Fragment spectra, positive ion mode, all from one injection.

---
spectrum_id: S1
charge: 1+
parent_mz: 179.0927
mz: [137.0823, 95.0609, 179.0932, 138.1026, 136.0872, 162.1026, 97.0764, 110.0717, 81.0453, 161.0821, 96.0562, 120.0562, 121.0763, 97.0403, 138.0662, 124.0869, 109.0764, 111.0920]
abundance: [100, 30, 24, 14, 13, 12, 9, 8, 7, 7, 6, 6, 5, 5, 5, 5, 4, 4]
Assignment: Composition C8H11N4O+; not identified further. Eluted at 11.3 min.
Peak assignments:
- m/z 81.0453 C4H5N2+ (C4H6N2O lost)
- m/z 95.0609 C5H7N2+ (C3H4N2O lost)
- m/z 96.0562 C4H6N3+ (C4H5NO lost)
- m/z 97.0403 C4H5N2O+ (C4H6N2 lost)
- m/z 97.0764 C5H9N2+ (C3H2N2O lost)
- m/z 109.0764 C6H9N2+ (C2H2N2O lost)
- m/z 110.0717 C5H8N3+ (C3H3NO lost)
- m/z 111.0920 C6H11N2+ (C2N2O lost)
- m/z 120.0562 C6H6N3+ (C2H5NO lost)
- m/z 121.0763 C7H9N2+ (CH2N2O lost)
- m/z 124.0869 C6H10N3+ (C2HNO lost)
- m/z 136.0872 C7H10N3+ (HNCO lost)
- m/z 137.0823 C6H9N4+ (C2H2O lost)
- m/z 138.0662 C6H8N3O+ (C2H3N lost)
- m/z 161.0821 C8H9N4+ (H2O lost)
- m/z 179.0932 C8H11N4O+ precursor

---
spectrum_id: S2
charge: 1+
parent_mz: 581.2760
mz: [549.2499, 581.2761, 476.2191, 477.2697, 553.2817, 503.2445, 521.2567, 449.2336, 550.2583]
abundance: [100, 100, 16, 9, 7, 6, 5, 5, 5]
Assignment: C34H37N4O5+; most likely C34H36N4O5 as [M+H]+. No structure assigned. Class: Tetrapyrroles and derivatives. Eluted at 11.4 min.
Possible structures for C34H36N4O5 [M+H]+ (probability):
- C=CC1=C(C)c2cc3nc(c4c5[nH]c(cc6[nH]c(cc1n2)C(C)C6CC)c(C)c5C(=O)OC4=O)C(CCC(=O)OC)C3C (0.33)
- not listed (0.67)
Peak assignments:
- m/z 449.2336 C28H33O5+
- m/z 476.2191 C27H30N3O5+
- m/z 503.2445 C32H31N4O2+ (C2H6O3 lost)
- m/z 521.2567 C32H33N4O3+ (C2H4O2 lost)
- m/z 549.2499 C33H33N4O4+ (CH4O lost)
- m/z 553.2817 C33H37N4O4+ (CO lost)
- m/z 581.2761 C34H37N4O5+ precursor

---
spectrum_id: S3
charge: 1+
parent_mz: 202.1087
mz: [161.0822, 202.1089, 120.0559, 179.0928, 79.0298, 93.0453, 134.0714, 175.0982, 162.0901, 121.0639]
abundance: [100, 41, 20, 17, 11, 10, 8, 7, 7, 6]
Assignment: Composition C10H12N5+; not identified further. Eluted at 11.6 min.
Peak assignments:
- m/z 79.0298 C4H3N2+
- m/z 93.0453 C5H5N2+
- m/z 120.0559 C6H6N3+ (C4H6N2 lost)
- m/z 134.0714 C7H8N3+ (C3H4N2 lost)
- m/z 161.0822 C8H9N4+ (C2H3N lost)
- m/z 175.0982 C9H11N4+ (HCN lost)
- m/z 202.1089 C10H12N5+ precursor

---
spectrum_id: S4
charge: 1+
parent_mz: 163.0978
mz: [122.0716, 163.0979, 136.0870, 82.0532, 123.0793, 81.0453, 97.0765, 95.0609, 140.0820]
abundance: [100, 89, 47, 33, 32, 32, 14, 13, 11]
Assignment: Composition C8H11N4+; not identified further. Eluted at 11.5 min.
Peak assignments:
- m/z 81.0453 C4H5N2+ (C4H6N2 lost)
- m/z 95.0609 C5H7N2+ (C3H4N2 lost)
- m/z 97.0765 C5H9N2+ (C3H2N2 lost)
- m/z 122.0716 C6H8N3+ (C2H3N lost)
- m/z 123.0793 C6H9N3+•
- m/z 136.0870 C7H10N3+ (HCN lost)
- m/z 163.0979 C8H11N4+ precursor

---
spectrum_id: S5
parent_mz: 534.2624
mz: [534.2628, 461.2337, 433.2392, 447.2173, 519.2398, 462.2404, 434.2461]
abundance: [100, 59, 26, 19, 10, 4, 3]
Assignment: Unknown. Eluted at 11.5 min.

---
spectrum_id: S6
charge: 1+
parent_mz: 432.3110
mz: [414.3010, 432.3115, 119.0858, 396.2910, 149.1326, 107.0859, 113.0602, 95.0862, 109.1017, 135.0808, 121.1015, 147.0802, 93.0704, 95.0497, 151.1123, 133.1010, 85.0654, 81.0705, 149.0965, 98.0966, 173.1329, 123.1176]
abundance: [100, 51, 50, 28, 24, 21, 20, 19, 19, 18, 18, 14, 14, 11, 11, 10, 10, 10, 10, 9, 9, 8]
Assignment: Composition C26H42NO4+; not identified further. Eluted at 11.4 min.
Peak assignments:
- m/z 81.0705 C6H9+
- m/z 85.0654 C5H9O+
- m/z 93.0704 C7H9+
- m/z 95.0497 C6H7O+
- m/z 95.0862 C7H11+
- m/z 98.0966 C6H12N+
- m/z 107.0859 C8H11+
- m/z 109.1017 C8H13+
- m/z 113.0602 C6H9O2+
- m/z 119.0858 C9H11+
- m/z 121.1015 C9H13+
- m/z 123.1176 C9H15+
- m/z 133.1010 C10H13+
- m/z 135.0808 C9H11O+
- m/z 147.0802 C10H11O+
- m/z 149.0965 C10H13O+
- m/z 149.1326 C11H17+
- m/z 151.1123 C10H15O+
- m/z 173.1329 C13H17+
- m/z 396.2910 C26H38NO2+ (2 H2O lost)
- m/z 414.3010 C26H40NO3+ (H2O lost)
- m/z 432.3115 C26H42NO4+ precursor

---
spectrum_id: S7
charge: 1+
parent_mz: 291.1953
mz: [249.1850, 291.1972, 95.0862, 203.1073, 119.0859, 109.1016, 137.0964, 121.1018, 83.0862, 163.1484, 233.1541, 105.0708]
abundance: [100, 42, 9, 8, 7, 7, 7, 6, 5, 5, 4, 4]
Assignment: Composition C18H27O3+; not identified further. Eluted at 11.3 min.
Possible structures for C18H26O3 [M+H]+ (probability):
- Inocoterone acetate, CCC1=C2CCC3(C)C(OC(C)=O)CCC3C2CCC1=O (0.16)
- not listed (0.84)
Peak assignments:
- m/z 83.0862 C6H11+
- m/z 95.0862 C7H11+
- m/z 105.0708 C8H9+
- m/z 109.1016 C8H13+
- m/z 119.0859 C9H11+
- m/z 121.1018 C9H13+
- m/z 137.0964 C9H13O+
- m/z 163.1484 C12H19+
- m/z 203.1073 C13H15O2+ (C5H12O lost)
- m/z 233.1541 C15H21O2+ (C3H6O lost)
- m/z 249.1850 C16H25O2+ (C2H2O lost)
- m/z 291.1972 C18H27O3+ precursor

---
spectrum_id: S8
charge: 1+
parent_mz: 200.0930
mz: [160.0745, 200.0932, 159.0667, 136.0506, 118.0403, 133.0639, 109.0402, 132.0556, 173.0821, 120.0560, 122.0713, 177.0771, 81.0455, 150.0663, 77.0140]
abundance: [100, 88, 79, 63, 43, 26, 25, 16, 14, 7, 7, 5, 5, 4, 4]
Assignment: Composition C10H10N5+; not identified further. Eluted at 11.6 min.
Peak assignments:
- m/z 77.0140 C4HN2+
- m/z 81.0455 C4H5N2+
- m/z 118.0403 C6H4N3+ (C4H6N2 lost)
- m/z 120.0560 C6H6N3+ (C4H4N2 lost)
- m/z 122.0713 C6H8N3+ (C4H2N2 lost)
- m/z 132.0556 C7H6N3+ (C3H4N2 lost)
- m/z 133.0639 C7H7N3+•
- m/z 159.0667 C8H7N4+ (C2H3N lost)
- m/z 160.0745 C8H8N4+•
- m/z 173.0821 C9H9N4+ (HCN lost)
- m/z 200.0932 C10H10N5+ precursor

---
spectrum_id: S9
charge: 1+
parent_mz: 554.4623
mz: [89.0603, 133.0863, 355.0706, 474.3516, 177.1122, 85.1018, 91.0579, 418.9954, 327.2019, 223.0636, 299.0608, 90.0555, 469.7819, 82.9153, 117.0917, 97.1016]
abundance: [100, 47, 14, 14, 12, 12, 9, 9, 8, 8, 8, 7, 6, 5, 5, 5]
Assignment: C29H64NO8+; most likely C29H60O8 as [M+NH4]+. No structure assigned. Class: Organooxygen compounds. Eluted at 11.5 min.
Possible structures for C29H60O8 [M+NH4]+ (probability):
- CCCCCCCCCCCCCCCOCCOCCOCCOCCOCCOCCOCCO (0.43)
- CC(C)CCCC(C)CCCC(C)CCOCCOCCOCCOCCOCCOCCOCCO (0.04)
- not listed (0.53)
Peak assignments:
- m/z 85.1018 C6H13+
- m/z 97.1016 C7H13+
- m/z 117.0917 C6H13O2+
- m/z 327.2019 C14H31O8+

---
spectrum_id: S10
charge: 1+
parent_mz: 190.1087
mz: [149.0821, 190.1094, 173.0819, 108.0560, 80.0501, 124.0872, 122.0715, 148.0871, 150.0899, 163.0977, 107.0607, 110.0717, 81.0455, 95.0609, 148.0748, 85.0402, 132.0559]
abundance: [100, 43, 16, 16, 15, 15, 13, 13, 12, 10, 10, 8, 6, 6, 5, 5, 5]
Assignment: Composition C9H12N5+; not identified further. Eluted at 11.6 min.
Peak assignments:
- m/z 80.0501 C5H6N+
- m/z 81.0455 C4H5N2+
- m/z 95.0609 C5H7N2+ (C4H5N3 lost)
- m/z 107.0607 C6H7N2+ (C3H5N3 lost)
- m/z 108.0560 C5H6N3+ (C4H6N2 lost)
- m/z 110.0717 C5H8N3+ (C4H4N2 lost)
- m/z 122.0715 C6H8N3+ (C3H4N2 lost)
- m/z 124.0872 C6H10N3+ (C3H2N2 lost)
- m/z 132.0559 C7H6N3+ (C2H6N2 lost)
- m/z 148.0871 C8H10N3+ (CH2N2 lost)
- m/z 149.0821 C7H9N4+ (C2H3N lost)
- m/z 150.0899 C7H10N4+•
- m/z 163.0977 C8H11N4+ (HCN lost)
- m/z 173.0819 C9H9N4+ (NH3 lost)
- m/z 190.1094 C9H12N5+ precursor

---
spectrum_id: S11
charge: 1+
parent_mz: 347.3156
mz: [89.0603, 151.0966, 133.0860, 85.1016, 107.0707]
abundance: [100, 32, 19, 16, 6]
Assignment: Composition C20H43O4+; not identified further. Class: Organooxygen compounds. Eluted at 11.3 min.
Peak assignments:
- m/z 85.1016 C6H13+
- m/z 107.0707 C4H11O3+
- m/z 151.0966 C6H15O4+

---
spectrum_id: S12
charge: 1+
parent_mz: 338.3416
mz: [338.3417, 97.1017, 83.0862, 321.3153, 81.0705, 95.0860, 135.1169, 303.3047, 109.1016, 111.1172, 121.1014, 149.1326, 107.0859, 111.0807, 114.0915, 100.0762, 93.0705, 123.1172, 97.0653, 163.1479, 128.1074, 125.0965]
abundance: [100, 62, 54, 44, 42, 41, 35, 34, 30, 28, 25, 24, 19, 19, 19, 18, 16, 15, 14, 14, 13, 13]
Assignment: Composition C22H44NO+; not identified further. Class: Fatty Acyls. Eluted at 11.5 min.
Peak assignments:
- m/z 81.0705 C6H9+
- m/z 83.0862 C6H11+
- m/z 93.0705 C7H9+
- m/z 95.0860 C7H11+
- m/z 97.0653 C6H9O+
- m/z 97.1017 C7H13+
- m/z 100.0762 C5H10NO+
- m/z 107.0859 C8H11+
- m/z 109.1016 C8H13+
- m/z 111.0807 C7H11O+
- m/z 111.1172 C8H15+
- m/z 114.0915 C6H12NO+
- m/z 121.1014 C9H13+
- m/z 123.1172 C9H15+
- m/z 125.0965 C8H13O+
- m/z 128.1074 C7H14NO+
- m/z 135.1169 C10H15+
- m/z 149.1326 C11H17+
- m/z 163.1479 C12H19+
- m/z 338.3417 C22H44NO+ precursor

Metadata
Source given for the study: environmental samples
MS platform: Q Exactive
Preparation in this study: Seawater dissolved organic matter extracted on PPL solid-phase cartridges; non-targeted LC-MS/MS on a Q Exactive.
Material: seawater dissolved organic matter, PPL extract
Extract: PPL solid-phase extraction
Setting: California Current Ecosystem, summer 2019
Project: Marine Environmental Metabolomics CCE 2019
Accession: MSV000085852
